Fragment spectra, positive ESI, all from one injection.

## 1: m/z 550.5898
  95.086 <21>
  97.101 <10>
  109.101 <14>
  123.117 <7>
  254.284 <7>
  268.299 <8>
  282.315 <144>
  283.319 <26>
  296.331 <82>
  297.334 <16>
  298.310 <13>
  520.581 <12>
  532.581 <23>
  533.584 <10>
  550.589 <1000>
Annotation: The ion is C37H76NO+. Confidence 0.93. Retention 71.1 min.
Annotated peaks: 550.589: C37H76NO+ precursor; 532.581: C37H74N+ loss of H2O; 520.581: C36H74N+ loss of CH2O; 298.310: C19H40NO+; 296.331: C20H42N+; 282.315: C19H40N+; 268.299: C18H38N+; 254.284: C17H36N+; 123.117: C9H15+; 109.101: C8H13+; 97.101: C7H13+; 95.086: C7H11+

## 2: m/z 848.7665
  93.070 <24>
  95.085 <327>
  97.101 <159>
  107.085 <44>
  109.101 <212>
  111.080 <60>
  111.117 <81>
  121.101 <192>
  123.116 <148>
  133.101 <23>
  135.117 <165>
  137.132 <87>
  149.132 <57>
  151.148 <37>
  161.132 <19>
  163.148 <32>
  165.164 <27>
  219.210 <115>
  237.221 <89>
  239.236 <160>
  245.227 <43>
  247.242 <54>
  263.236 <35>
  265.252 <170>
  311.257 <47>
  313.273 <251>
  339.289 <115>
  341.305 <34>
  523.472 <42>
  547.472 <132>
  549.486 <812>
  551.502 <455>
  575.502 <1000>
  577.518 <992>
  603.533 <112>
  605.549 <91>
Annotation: Level 3: TG 50:2 | C53H98O6 | [M+NH4]+. Retention 71.2 min.
Annotated peaks: 605.549: C39H73O4+; 603.533: C39H71O4+; 577.518: C37H69O4+; 575.502: C37H67O4+; 551.502: C35H67O4+; 549.486: C35H65O4+; 547.472: C35H63O4+; 523.472: C33H63O4+; 339.289: C21H39O3+; 313.273: C19H37O3+; 311.257: C19H35O3+; 265.252: C18H33O+; 247.242: C18H31+; 245.227: C18H29+; 239.236: C16H31O+; 237.221: C16H29O+; 219.210: C16H27+; 149.132: C11H17+; 137.132: C10H17+; 135.117: C10H15+; 123.116: C9H15+; 121.101: C9H13+; 111.117: C8H15+; 111.080: C7H11O+; 109.101: C8H13+; 107.085: C8H11+; 97.101: C7H13+; 95.085: C7H11+

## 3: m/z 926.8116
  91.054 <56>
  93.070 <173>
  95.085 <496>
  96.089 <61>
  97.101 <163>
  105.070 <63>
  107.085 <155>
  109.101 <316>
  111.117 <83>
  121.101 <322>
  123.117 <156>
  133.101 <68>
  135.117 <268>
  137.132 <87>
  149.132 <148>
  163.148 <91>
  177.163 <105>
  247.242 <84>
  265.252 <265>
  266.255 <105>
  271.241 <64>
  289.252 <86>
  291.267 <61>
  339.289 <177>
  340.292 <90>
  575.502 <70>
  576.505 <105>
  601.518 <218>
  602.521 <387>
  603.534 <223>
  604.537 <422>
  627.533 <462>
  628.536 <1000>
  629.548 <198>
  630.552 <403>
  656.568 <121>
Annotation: triacylglycerol; TG 56:5; C59H104O6; [M+NH4]+. Sum composition; the individual chains are not resolved. Retention 71.2 min.
Annotated peaks: 629.548: C41H73O4+; 627.533: C41H71O4+; 603.534: C39H71O4+; 601.518: C39H69O4+; 575.502: C37H67O4+; 339.289: C21H39O3+; 291.267: C20H35O+; 289.252: C20H33O+; 271.241: C20H31+; 265.252: C18H33O+; 247.242: C18H31+; 177.163: C13H21+; 163.148: C12H19+; 149.132: C11H17+; 137.132: C10H17+; 135.117: C10H15+; 133.101: C10H13+; 123.117: C9H15+; 121.101: C9H13+; 111.117: C8H15+; 109.101: C8H13+; 107.085: C8H11+; 105.070: C8H9+; 97.101: C7H13+; 95.085: C7H11+; 93.070: C7H9+; 91.054: C7H7+

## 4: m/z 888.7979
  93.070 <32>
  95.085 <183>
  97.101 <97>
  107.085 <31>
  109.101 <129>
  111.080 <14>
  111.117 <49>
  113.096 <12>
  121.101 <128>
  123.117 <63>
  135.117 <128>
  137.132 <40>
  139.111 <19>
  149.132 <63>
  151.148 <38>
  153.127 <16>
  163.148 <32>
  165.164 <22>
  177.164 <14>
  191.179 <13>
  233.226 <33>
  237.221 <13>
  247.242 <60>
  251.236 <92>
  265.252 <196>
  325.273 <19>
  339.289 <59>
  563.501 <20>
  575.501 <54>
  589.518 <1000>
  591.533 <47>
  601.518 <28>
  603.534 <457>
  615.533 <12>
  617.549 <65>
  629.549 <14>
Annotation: Lipid: TG 53:3 (C56H102O6, [M+NH4]+). Retention 71.3 min.
Annotated peaks: 617.549: C40H73O4+; 603.534: C39H71O4+; 591.533: C38H71O4+; 589.518: C38H69O4+; 575.501: C37H67O4+; 339.289: C21H39O3+; 265.252: C18H33O+; 251.236: C17H31O+; 247.242: C18H31+; 149.132: C11H17+; 135.117: C10H15+; 123.117: C9H15+; 121.101: C9H13+; 111.117: C8H15+; 109.101: C8H13+; 97.101: C7H13+; 95.085: C7H11+

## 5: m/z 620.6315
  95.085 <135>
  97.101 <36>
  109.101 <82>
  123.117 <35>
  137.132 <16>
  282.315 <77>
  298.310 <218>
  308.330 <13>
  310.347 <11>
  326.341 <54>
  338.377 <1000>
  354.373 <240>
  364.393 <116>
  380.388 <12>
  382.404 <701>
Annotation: The ion is C41H82NO2+. Confidence 0.97. Retention 71.3 min.
Annotated peaks: 382.404: C25H52NO+; 364.393: C25H50N+; 354.373: C23H48NO+; 338.377: C23H48N+; 326.341: C21H44NO+; 298.310: C19H40NO+; 282.315: C19H40N+; 109.101: C8H13+; 95.085: C7H11+

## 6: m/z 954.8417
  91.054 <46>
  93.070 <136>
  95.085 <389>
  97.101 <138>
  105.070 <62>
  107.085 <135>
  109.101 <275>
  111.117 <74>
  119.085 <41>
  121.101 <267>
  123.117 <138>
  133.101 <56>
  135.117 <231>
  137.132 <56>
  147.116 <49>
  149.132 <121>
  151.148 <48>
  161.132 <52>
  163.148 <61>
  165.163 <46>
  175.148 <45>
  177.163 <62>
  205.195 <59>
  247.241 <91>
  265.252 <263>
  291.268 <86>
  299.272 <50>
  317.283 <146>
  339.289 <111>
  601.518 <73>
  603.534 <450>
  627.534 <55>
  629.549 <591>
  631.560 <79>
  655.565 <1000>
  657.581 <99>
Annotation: Level 3: TG 58:5 | C61H108O6 | [M+NH4]+. Retention 71.8 min.
Annotated peaks: 657.581: C43H77O4+; 655.565: C43H75O4+; 629.549: C41H73O4+; 627.534: C41H71O4+; 603.534: C39H71O4+; 601.518: C39H69O4+; 339.289: C21H39O3+; 317.283: C22H37O+; 299.272: C22H35+; 291.268: C20H35O+; 265.252: C18H33O+; 247.241: C18H31+; 205.195: C15H25+; 177.163: C13H21+; 175.148: C13H19+; 165.163: C12H21+; 163.148: C12H19+; 161.132: C12H17+; 151.148: C11H19+; 149.132: C11H17+; 147.116: C11H15+; 137.132: C10H17+; 135.117: C10H15+; 133.101: C10H13+; 123.117: C9H15+; 121.101: C9H13+; 119.085: C9H11+; 111.117: C8H15+; 109.101: C8H13+; 107.085: C8H11+; 105.070: C8H9+; 97.101: C7H13+; 95.085: C7H11+; 93.070: C7H9+; 91.054: C7H7+

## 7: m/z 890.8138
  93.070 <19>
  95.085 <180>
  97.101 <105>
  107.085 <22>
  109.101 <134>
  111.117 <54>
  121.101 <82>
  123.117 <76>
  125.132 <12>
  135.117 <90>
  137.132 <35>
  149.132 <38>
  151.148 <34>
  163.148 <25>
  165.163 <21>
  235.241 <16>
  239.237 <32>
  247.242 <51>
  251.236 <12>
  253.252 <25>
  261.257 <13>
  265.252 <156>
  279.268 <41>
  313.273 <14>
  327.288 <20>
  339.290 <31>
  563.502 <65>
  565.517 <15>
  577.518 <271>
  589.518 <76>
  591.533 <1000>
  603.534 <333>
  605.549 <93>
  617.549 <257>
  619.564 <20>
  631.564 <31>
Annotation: [M+NH4]+ of TG 53:2, C56H104O6 (rule-based lipid annotation). Retention 71.9 min.
Annotated peaks: 617.549: C40H73O4+; 605.549: C39H73O4+; 603.534: C39H71O4+; 591.533: C38H71O4+; 589.518: C38H69O4+; 577.518: C37H69O4+; 563.502: C36H67O4+; 279.268: C19H35O+; 265.252: C18H33O+; 247.242: C18H31+; 135.117: C10H15+; 123.117: C9H15+; 121.101: C9H13+; 111.117: C8H15+; 109.101: C8H13+; 97.101: C7H13+; 95.085: C7H11+

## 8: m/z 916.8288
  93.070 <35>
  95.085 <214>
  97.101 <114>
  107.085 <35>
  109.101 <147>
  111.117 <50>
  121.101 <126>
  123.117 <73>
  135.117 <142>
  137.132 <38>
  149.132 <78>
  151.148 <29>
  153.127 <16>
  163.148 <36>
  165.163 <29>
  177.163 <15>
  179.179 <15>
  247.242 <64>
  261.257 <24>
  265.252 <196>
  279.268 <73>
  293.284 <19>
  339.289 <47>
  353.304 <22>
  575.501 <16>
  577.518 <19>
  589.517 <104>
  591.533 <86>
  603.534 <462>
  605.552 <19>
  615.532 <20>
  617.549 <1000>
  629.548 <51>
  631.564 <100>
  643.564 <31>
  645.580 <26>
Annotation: Level 3: TG 55:3 | C58H106O6 | [M+NH4]+. Retention 72.0 min.
Annotated peaks: 631.564: C41H75O4+; 629.548: C41H73O4+; 617.549: C40H73O4+; 603.534: C39H71O4+; 591.533: C38H71O4+; 589.517: C38H69O4+; 339.289: C21H39O3+; 279.268: C19H35O+; 265.252: C18H33O+; 247.242: C18H31+; 149.132: C11H17+; 135.117: C10H15+; 123.117: C9H15+; 121.101: C9H13+; 111.117: C8H15+; 109.101: C8H13+; 97.101: C7H13+; 95.085: C7H11+

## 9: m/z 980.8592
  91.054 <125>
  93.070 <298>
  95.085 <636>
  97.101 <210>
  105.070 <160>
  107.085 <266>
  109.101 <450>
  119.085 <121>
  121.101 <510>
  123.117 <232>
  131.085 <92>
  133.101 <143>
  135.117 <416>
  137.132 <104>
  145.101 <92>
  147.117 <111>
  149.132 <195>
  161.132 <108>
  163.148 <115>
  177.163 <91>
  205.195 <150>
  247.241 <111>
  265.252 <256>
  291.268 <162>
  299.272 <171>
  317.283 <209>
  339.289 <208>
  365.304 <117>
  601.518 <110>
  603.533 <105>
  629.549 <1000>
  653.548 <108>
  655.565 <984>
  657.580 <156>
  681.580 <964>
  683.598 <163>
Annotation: Level 3: TG 60:6 | C63H110O6 | [M+NH4]+. Retention 72.0 min.
Annotated peaks: 683.598: C45H79O4+; 681.580: C45H77O4+; 657.580: C43H77O4+; 655.565: C43H75O4+; 653.548: C43H73O4+; 629.549: C41H73O4+; 603.533: C39H71O4+; 601.518: C39H69O4+; 365.304: C23H41O3+; 339.289: C21H39O3+; 317.283: C22H37O+; 299.272: C22H35+; 291.268: C20H35O+; 265.252: C18H33O+; 247.241: C18H31+; 205.195: C15H25+; 177.163: C13H21+; 163.148: C12H19+; 161.132: C12H17+; 149.132: C11H17+; 147.117: C11H15+; 145.101: C11H13+; 137.132: C10H17+; 135.117: C10H15+; 133.101: C10H13+; 131.085: C10H11+; 123.117: C9H15+; 121.101: C9H13+; 119.085: C9H11+; 109.101: C8H13+; 107.085: C8H11+; 105.070: C8H9+; 97.101: C7H13+; 95.085: C7H11+; 93.070: C7H9+; 91.054: C7H7+

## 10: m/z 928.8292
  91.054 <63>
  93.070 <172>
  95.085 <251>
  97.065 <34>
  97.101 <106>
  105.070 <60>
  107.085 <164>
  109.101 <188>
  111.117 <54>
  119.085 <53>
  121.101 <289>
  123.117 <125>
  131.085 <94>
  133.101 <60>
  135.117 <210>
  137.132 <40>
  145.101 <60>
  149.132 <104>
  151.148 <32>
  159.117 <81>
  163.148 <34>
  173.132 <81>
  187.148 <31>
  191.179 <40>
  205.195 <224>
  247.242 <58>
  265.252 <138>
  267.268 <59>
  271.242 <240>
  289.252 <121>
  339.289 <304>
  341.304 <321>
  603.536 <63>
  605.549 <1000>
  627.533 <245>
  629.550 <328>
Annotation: Level 3: TG 56:4 | C59H106O6 | [M+NH4]+. Retention 72.2 min.
Annotated peaks: 629.550: C41H73O4+; 627.533: C41H71O4+; 605.549: C39H73O4+; 603.536: C39H71O4+; 341.304: C21H41O3+; 339.289: C21H39O3+; 289.252: C20H33O+; 271.242: C20H31+; 267.268: C18H35O+; 265.252: C18H33O+; 247.242: C18H31+; 205.195: C15H25+; 191.179: C14H23+; 173.132: C13H17+; 159.117: C12H15+; 149.132: C11H17+; 145.101: C11H13+; 137.132: C10H17+; 135.117: C10H15+; 133.101: C10H13+; 131.085: C10H11+; 123.117: C9H15+; 121.101: C9H13+; 119.085: C9H11+; 111.117: C8H15+; 109.101: C8H13+; 107.085: C8H11+; 105.070: C8H9+; 97.101: C7H13+; 95.085: C7H11+; 93.070: C7H9+; 91.054: C7H7+

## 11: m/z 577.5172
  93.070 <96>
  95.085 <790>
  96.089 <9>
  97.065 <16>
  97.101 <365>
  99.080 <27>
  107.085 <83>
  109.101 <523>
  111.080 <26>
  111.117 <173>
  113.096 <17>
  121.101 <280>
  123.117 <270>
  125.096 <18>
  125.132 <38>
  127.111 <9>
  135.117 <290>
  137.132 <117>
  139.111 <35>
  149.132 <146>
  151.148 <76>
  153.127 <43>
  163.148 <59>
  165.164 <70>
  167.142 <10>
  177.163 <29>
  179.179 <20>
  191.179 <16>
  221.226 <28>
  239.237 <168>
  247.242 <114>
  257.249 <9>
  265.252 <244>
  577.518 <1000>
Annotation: The ion is C37H69O4+. Confidence 1.00. Retention 72.4 min.
Annotated peaks: 577.518: C37H69O4+ precursor; 265.252: C18H33O+; 247.242: C18H31+; 239.237: C16H31O+; 165.164: C12H21+; 163.148: C12H19+; 153.127: C10H17O+; 151.148: C11H19+; 149.132: C11H17+; 139.111: C9H15O+; 137.132: C10H17+; 135.117: C10H15+; 125.132: C9H17+; 123.117: C9H15+; 121.101: C9H13+; 111.117: C8H15+; 109.101: C8H13+; 107.085: C8H11+; 97.101: C7H13+; 95.085: C7H11+; 93.070: C7H9+

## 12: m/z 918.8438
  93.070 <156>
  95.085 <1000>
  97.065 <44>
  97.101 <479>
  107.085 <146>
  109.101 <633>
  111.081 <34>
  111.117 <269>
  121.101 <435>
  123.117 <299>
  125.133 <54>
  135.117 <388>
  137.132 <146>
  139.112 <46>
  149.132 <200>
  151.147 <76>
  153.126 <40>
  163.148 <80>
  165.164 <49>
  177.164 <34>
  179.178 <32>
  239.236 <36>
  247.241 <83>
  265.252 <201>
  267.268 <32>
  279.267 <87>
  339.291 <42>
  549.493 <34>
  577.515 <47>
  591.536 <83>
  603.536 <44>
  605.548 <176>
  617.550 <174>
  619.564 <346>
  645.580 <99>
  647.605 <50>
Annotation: [M+NH4]+ of TG 55:2, C58H108O6 (rule-based lipid annotation). Retention 72.6 min.
Annotated peaks: 645.580: C42H77O4+; 619.564: C40H75O4+; 617.550: C40H73O4+; 605.548: C39H73O4+; 603.536: C39H71O4+; 591.536: C38H71O4+; 279.267: C19H35O+; 265.252: C18H33O+; 247.241: C18H31+; 165.164: C12H21+; 163.148: C12H19+; 151.147: C11H19+; 149.132: C11H17+; 139.112: C9H15O+; 137.132: C10H17+; 135.117: C10H15+; 125.133: C9H17+; 123.117: C9H15+; 121.101: C9H13+; 111.117: C8H15+; 109.101: C8H13+; 107.085: C8H11+; 97.101: C7H13+; 97.065: C6H9O+; 95.085: C7H11+; 93.070: C7H9+

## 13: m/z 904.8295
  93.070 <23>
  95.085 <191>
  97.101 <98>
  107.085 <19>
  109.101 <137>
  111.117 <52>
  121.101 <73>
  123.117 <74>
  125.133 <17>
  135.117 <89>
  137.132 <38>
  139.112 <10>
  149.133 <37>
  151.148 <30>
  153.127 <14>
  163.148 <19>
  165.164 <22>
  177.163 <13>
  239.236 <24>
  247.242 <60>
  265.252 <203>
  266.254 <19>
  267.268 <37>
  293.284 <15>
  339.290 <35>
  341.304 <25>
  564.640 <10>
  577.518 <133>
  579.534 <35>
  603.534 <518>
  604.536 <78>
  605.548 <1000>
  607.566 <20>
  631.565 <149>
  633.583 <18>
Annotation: [M+NH4]+ of TG 54:2, C57H106O6 (rule-based lipid annotation). Retention 72.7 min.
Annotated peaks: 631.565: C41H75O4+; 605.548: C39H73O4+; 603.534: C39H71O4+; 577.518: C37H69O4+; 265.252: C18H33O+; 247.242: C18H31+; 135.117: C10H15+; 123.117: C9H15+; 121.101: C9H13+; 111.117: C8H15+; 109.101: C8H13+; 97.101: C7H13+; 95.085: C7H11+

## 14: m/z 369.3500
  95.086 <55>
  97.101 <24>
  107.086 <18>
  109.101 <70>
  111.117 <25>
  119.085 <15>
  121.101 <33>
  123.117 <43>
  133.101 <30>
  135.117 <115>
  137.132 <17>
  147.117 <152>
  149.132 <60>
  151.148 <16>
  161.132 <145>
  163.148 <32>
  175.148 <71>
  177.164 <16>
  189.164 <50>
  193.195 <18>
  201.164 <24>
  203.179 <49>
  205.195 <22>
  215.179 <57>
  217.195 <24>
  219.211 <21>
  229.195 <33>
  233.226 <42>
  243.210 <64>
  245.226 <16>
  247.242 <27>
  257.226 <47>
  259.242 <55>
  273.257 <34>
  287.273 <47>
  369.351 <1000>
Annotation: The ion is C27H45+. Confidence 1.00. Retention 73.2 min.
Annotated peaks: 369.351: C27H45+ precursor; 287.273: C21H35+ loss of C6H10; 273.257: C20H33+ loss of C7H12; 259.242: C19H31+; 257.226: C19H29+; 247.242: C18H31+; 245.226: C18H29+; 243.210: C18H27+; 233.226: C17H29+; 229.195: C17H25+; 219.211: C16H27+; 217.195: C16H25+; 215.179: C16H23+; 205.195: C15H25+; 203.179: C15H23+; 201.164: C15H21+; 193.195: C14H25+; 189.164: C14H21+; 177.164: C13H21+; 175.148: C13H19+; 163.148: C12H19+; 161.132: C12H17+; 151.148: C11H19+; 149.132: C11H17+; 147.117: C11H15+; 137.132: C10H17+; 135.117: C10H15+; 133.101: C10H13+; 123.117: C9H15+; 121.101: C9H13+; 119.085: C9H11+; 111.117: C8H15+; 109.101: C8H13+; 107.086: C8H11+; 97.101: C7H13+; 95.086: C7H11+

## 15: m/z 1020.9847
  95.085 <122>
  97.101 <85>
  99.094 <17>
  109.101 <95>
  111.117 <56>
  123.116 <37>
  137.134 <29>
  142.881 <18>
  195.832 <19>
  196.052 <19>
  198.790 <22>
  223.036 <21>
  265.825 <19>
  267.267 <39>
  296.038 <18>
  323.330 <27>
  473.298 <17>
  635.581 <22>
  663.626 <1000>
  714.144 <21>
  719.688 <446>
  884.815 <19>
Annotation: triacylglycerol; TG 62:0; C65H126O6; [M+NH4]+. Retention 75.6 min.
Annotated peaks: 719.688: C47H91O4+; 663.626: C43H83O4+; 111.117: C8H15+; 109.101: C8H13+; 97.101: C7H13+; 95.085: C7H11+

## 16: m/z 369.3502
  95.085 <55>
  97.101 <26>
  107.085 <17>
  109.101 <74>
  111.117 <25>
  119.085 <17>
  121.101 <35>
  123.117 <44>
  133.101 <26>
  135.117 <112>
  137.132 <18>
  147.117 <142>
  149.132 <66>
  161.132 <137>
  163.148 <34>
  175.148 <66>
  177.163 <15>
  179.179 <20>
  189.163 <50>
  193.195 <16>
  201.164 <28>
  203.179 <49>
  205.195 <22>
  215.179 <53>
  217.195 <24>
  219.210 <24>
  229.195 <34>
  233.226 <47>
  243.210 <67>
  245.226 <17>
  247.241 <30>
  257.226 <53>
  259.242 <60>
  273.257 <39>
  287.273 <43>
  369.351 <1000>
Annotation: The ion is C27H45+. Confidence 1.00. Retention 76.0 min.
Annotated peaks: 369.351: C27H45+ precursor; 287.273: C21H35+ loss of C6H10; 273.257: C20H33+ loss of C7H12; 259.242: C19H31+; 257.226: C19H29+; 247.241: C18H31+; 245.226: C18H29+; 243.210: C18H27+; 233.226: C17H29+; 229.195: C17H25+; 219.210: C16H27+; 217.195: C16H25+; 215.179: C16H23+; 205.195: C15H25+; 203.179: C15H23+; 201.164: C15H21+; 193.195: C14H25+; 189.163: C14H21+; 179.179: C13H23+; 177.163: C13H21+; 175.148: C13H19+; 163.148: C12H19+; 161.132: C12H17+; 149.132: C11H17+; 147.117: C11H15+; 137.132: C10H17+; 135.117: C10H15+; 133.101: C10H13+; 123.117: C9H15+; 121.101: C9H13+; 119.085: C9H11+; 111.117: C8H15+; 109.101: C8H13+; 107.085: C8H11+; 97.101: C7H13+; 95.085: C7H11+

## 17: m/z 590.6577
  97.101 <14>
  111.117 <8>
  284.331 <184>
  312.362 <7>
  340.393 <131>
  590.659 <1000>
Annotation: The ion is C41H84N+. Class: Organonitrogen compounds. Confidence 0.94. Retention 76.2 min.
Annotated peaks: 590.659: C41H84N+ precursor; 340.393: C23H50N+; 312.362: C21H46N+; 284.331: C19H42N+; 111.117: C8H15+; 97.101: C7H13+
Chance of each structure for C41H84N [M]+: 20% [(Z)-docos-13-enyl]-heptadecyl-dimethylazanium, CCCCCCCCC=CCCCCCCCCCCCC[N+](C)(C)CCCCCCCCCCCCCCCCC; 80% none of these

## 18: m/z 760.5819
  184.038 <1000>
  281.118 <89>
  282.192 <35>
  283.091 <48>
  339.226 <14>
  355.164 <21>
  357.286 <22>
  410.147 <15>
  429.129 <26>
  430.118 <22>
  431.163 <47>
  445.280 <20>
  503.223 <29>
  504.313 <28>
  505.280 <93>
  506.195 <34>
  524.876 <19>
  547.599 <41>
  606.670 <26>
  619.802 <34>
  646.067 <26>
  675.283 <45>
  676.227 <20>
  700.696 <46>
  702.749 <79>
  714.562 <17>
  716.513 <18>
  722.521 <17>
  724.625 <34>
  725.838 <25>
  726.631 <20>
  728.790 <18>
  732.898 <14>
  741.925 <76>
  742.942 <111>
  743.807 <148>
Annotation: The ion is C42H83NO8P+. Confidence 0.98. Retention 80.6 min.
Annotated peaks: 184.038: C11H6NO2+

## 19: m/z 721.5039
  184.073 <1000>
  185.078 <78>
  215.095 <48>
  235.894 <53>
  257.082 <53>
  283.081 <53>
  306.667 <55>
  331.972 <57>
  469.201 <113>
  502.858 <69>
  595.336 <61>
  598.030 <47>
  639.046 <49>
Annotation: Unassigned. Retention 86.3 min.

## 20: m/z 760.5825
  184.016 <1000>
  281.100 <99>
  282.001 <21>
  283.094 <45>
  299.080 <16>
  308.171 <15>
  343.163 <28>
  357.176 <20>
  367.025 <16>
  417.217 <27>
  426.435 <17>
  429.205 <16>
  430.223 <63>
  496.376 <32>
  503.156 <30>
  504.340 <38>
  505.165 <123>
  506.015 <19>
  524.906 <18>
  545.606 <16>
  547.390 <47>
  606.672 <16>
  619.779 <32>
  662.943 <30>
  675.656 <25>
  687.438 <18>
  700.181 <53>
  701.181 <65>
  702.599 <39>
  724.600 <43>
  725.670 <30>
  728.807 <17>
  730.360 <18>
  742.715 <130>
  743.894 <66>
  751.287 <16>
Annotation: The ion is C42H83NO8P+. Confidence 0.99. Retention 87.1 min.
Annotated peaks: 283.094: C10H20O7P+; 184.016: C7H7NO3P+

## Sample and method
Species: Homo sapiens
Mass spectrometer: LTQ Orbitrap Velos
Sample: material: primary human airway epithelial cells; extract: MPLEx chloroform/methanol, organic phase; method: lipidomics, positive mode, LTQ Orbitrap Velos, HSS T3 column; treatment: icMERS-CoV infection; time: 0 h
Title: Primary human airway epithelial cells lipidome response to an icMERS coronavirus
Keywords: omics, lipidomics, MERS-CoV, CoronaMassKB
